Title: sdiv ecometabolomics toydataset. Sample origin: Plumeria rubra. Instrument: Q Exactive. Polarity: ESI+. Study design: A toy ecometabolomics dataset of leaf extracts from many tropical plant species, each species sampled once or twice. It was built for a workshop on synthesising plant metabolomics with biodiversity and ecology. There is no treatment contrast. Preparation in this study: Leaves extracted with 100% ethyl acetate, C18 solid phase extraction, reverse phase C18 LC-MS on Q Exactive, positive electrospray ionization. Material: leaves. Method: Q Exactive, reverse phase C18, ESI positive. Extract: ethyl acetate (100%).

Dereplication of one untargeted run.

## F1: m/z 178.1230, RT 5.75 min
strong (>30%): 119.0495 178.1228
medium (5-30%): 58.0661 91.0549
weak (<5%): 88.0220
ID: The ion is C11H16NO+. Class: Benzene and substituted derivatives. (p = 1.00).
Structure candidates for C11H16NO [M]+, most likely first: 0.34 (3-formylphenyl)methyl-trimethylazanium, C[N+](C)(C)Cc1cccc(C=O)c1; 0.27 (2-formylphenyl)methyl-trimethylazanium, C[N+](C)(C)Cc1ccccc1C=O; 0.16 trimethyl(phenacyl)azanium, C[N+](C)(C)CC(=O)c1ccccc1; 0.04 (4-formylphenyl)methyl-trimethylazanium, C[N+](C)(C)Cc1ccc(C=O)cc1; 0.19 other
Peak formulas, by exact mass: 58.0661 = C3H8N+ (loss of C8H8O); 91.0549 = C7H7+ (loss of C4H9NO); 119.0495 = C8H7O+ (loss of C3H9N); 178.1228 = C11H16NO+ (precursor)

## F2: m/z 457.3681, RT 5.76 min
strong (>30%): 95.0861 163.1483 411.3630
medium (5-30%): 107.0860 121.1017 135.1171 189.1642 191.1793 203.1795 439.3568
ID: Likely formula C30H48O3 ([M+H]+, ion C30H49O3+). Class: Prenol lipids. (p = 0.97).
Structure candidates for C30H48O3 [M+H]+, most likely first: 0.30 Oleanolic acid, CC1(C)CCC2(C(=O)O)CCC3(C)C(=CCC4C5(C)CCC(O)C(C)(C)C5CCC43C)C2C1; 0.15 Ursolic acid, CC1CCC2(C(=O)O)CCC3(C)C(=CCC4C5(C)CCC(O)C(C)(C)C5CCC43C)C2C1C; 0.08 CC(C)=C1CCC2(C(=O)O)CCC3(C)C(CCC4C5(C)CCC(O)C(C)(C)C5CCC43C)C12; 0.04 28-oxoallobetulin, CC1(C)CCC23CCC4(C)C(CCC5C6(C)CCC(O)C(C)(C)C6CCC54C)C2C1OC3=O; 0.03 Maprounic acid, CC1(C)CCC2(C(=O)O)CC=C3C(C)(CCC4C3(C)CCC3C(C)(C)C(O)CCC43C)C2C1; 0.40 other
Peak formulas, by exact mass: 95.0861 = C7H11+; 107.0860 = C8H11+; 121.1017 = C9H13+; 135.1171 = C10H15+; 163.1483 = C12H19+; 189.1642 = C14H21+; 191.1793 = C14H23+; 203.1795 = C15H23+; 411.3630 = C29H47O+ (loss of CH2O2); 439.3568 = C30H47O2+ (loss of H2O)

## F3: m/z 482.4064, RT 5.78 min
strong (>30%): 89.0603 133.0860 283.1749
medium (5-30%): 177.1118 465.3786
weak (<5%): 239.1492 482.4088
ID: Likely formula C25H52O7 ([M+NH4]+, ion C25H56NO7+). Class: Organooxygen compounds. (p = 0.92).
Structure candidates for C25H52O7 [M+NH4]+, most likely first: 0.28 CCCCCCCCCCCCCOCCOCCOCCOCCOCCOCCO; 0.06 CCCCCCCCCCCC(C)OCCOCCOCCOCCOCCOCCO (in silico); 0.66 other
Peak formulas, by exact mass: 283.1749 = C12H27O7+ (loss of C13H29N); 465.3786 = C25H53O7+ (loss of NH3); 482.4088 = C25H56NO7+ (precursor)

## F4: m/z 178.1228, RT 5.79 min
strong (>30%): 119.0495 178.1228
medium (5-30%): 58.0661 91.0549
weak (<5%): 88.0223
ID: The ion is C11H16NO+. Class: Benzene and substituted derivatives. (p = 1.00).
Structure candidates for C11H16NO [M]+, most likely first: 0.34 (3-formylphenyl)methyl-trimethylazanium, C[N+](C)(C)Cc1cccc(C=O)c1; 0.27 (2-formylphenyl)methyl-trimethylazanium, C[N+](C)(C)Cc1ccccc1C=O; 0.16 trimethyl(phenacyl)azanium, C[N+](C)(C)CC(=O)c1ccccc1; 0.04 (4-formylphenyl)methyl-trimethylazanium, C[N+](C)(C)Cc1ccc(C=O)cc1; 0.19 other
Peak formulas, by exact mass: 58.0661 = C3H8N+ (loss of C8H8O); 91.0549 = C7H7+ (loss of C4H9NO); 119.0495 = C8H7O+ (loss of C3H9N); 178.1228 = C11H16NO+ (precursor)

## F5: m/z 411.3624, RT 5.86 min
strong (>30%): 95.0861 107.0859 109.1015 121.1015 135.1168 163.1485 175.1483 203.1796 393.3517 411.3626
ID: The ion is C29H47O+. Class: Prenol lipids. (p = 1.00).
Peak formulas, by exact mass: 95.0861 = C7H11+; 107.0859 = C8H11+; 109.1015 = C8H13+; 121.1015 = C9H13+; 135.1168 = C10H15+; 163.1485 = C12H19+; 175.1483 = C13H19+; 203.1796 = C15H23+; 393.3517 = C29H45+ (loss of H2O); 411.3626 = C29H47O+ (precursor)

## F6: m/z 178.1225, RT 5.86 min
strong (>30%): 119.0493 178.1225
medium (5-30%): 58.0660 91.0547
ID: The ion is C11H16NO+. Class: Benzene and substituted derivatives. (p = 1.00).
Structure candidates for C11H16NO [M]+, most likely first: 0.34 (3-formylphenyl)methyl-trimethylazanium, C[N+](C)(C)Cc1cccc(C=O)c1; 0.27 (2-formylphenyl)methyl-trimethylazanium, C[N+](C)(C)Cc1ccccc1C=O; 0.16 trimethyl(phenacyl)azanium, C[N+](C)(C)CC(=O)c1ccccc1; 0.04 (4-formylphenyl)methyl-trimethylazanium, C[N+](C)(C)Cc1ccc(C=O)cc1; 0.19 other
Peak formulas, by exact mass: 58.0660 = C3H8N+ (loss of C8H8O); 91.0547 = C7H7+ (loss of C4H9NO); 119.0493 = C8H7O+ (loss of C3H9N); 178.1225 = C11H16NO+ (precursor)

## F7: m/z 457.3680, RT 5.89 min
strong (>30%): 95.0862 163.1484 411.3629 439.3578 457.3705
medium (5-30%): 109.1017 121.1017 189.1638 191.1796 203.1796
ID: Likely formula C30H48O3 ([M+H]+, ion C30H49O3+). Class: Prenol lipids. (p = 0.97).
Structure candidates for C30H48O3 [M+H]+, most likely first: 0.30 Oleanolic acid, CC1(C)CCC2(C(=O)O)CCC3(C)C(=CCC4C5(C)CCC(O)C(C)(C)C5CCC43C)C2C1; 0.15 Ursolic acid, CC1CCC2(C(=O)O)CCC3(C)C(=CCC4C5(C)CCC(O)C(C)(C)C5CCC43C)C2C1C; 0.08 CC(C)=C1CCC2(C(=O)O)CCC3(C)C(CCC4C5(C)CCC(O)C(C)(C)C5CCC43C)C12; 0.04 28-oxoallobetulin, CC1(C)CCC23CCC4(C)C(CCC5C6(C)CCC(O)C(C)(C)C6CCC54C)C2C1OC3=O; 0.03 Maprounic acid, CC1(C)CCC2(C(=O)O)CC=C3C(C)(CCC4C3(C)CCC3C(C)(C)C(O)CCC43C)C2C1; 0.40 other
Peak formulas, by exact mass: 95.0862 = C7H11+; 109.1017 = C8H13+; 121.1017 = C9H13+; 163.1484 = C12H19+; 189.1638 = C14H21+; 191.1796 = C14H23+; 203.1796 = C15H23+; 411.3629 = C29H47O+ (loss of CH2O2); 439.3578 = C30H47O2+ (loss of H2O); 457.3705 = C30H49O3+ (precursor)

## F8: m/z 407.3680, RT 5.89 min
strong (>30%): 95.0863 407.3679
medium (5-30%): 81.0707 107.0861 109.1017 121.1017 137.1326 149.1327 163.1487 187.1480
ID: The ion is C30H47+. (p = 0.97).
Peak formulas, by exact mass: 81.0707 = C6H9+; 95.0863 = C7H11+; 107.0861 = C8H11+; 109.1017 = C8H13+; 121.1017 = C9H13+; 137.1326 = C10H17+; 149.1327 = C11H17+; 163.1487 = C12H19+; 187.1480 = C14H19+; 407.3679 = C30H47+ (precursor)

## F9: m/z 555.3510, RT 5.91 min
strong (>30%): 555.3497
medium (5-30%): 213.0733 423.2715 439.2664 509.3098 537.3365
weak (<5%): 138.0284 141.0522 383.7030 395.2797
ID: Not annotated.

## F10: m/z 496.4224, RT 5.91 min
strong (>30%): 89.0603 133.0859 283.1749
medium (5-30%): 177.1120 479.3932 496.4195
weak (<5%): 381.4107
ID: Likely formula C26H54O7 ([M+NH4]+, ion C26H58NO7+). Class: Organooxygen compounds. (p = 0.91).
Structure candidates for C26H54O7 [M+NH4]+, most likely first: 0.30 3,6,9,12,15,18-Hexaoxadotriacontan-1-ol, CCCCCCCCCCCCCCOCCOCCOCCOCCOCCOCCO; 0.07 CCCCCCCCCCCCC(C)OCCOCCOCCOCCOCCOCCO (in silico); 0.63 other
Peak formulas, by exact mass: 283.1749 = C12H27O7+; 479.3932 = C26H55O7+ (loss of NH3); 496.4195 = C26H58NO7+ (precursor)

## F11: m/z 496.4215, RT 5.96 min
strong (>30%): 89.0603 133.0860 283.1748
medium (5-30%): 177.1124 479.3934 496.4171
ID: Likely formula C26H54O7 ([M+NH4]+, ion C26H58NO7+). Class: Organooxygen compounds. (p = 0.92).
Structure candidates for C26H54O7 [M+NH4]+, most likely first: 0.30 3,6,9,12,15,18-Hexaoxadotriacontan-1-ol, CCCCCCCCCCCCCCOCCOCCOCCOCCOCCOCCO; 0.07 CCCCCCCCCCCCC(C)OCCOCCOCCOCCOCCOCCO (in silico); 0.63 other
Peak formulas, by exact mass: 283.1748 = C12H27O7+; 479.3934 = C26H55O7+ (loss of NH3); 496.4171 = C26H58NO7+ (precursor)

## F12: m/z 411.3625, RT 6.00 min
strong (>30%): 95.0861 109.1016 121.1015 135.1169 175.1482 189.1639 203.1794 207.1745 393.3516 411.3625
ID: The ion is C29H47O+. Class: Prenol lipids. (p = 1.00).
Peak formulas, by exact mass: 95.0861 = C7H11+; 109.1016 = C8H13+; 121.1015 = C9H13+; 135.1169 = C10H15+; 175.1482 = C13H19+; 189.1639 = C14H21+; 203.1794 = C15H23+; 207.1745 = C14H23O+; 393.3516 = C29H45+ (loss of H2O); 411.3625 = C29H47O+ (precursor)
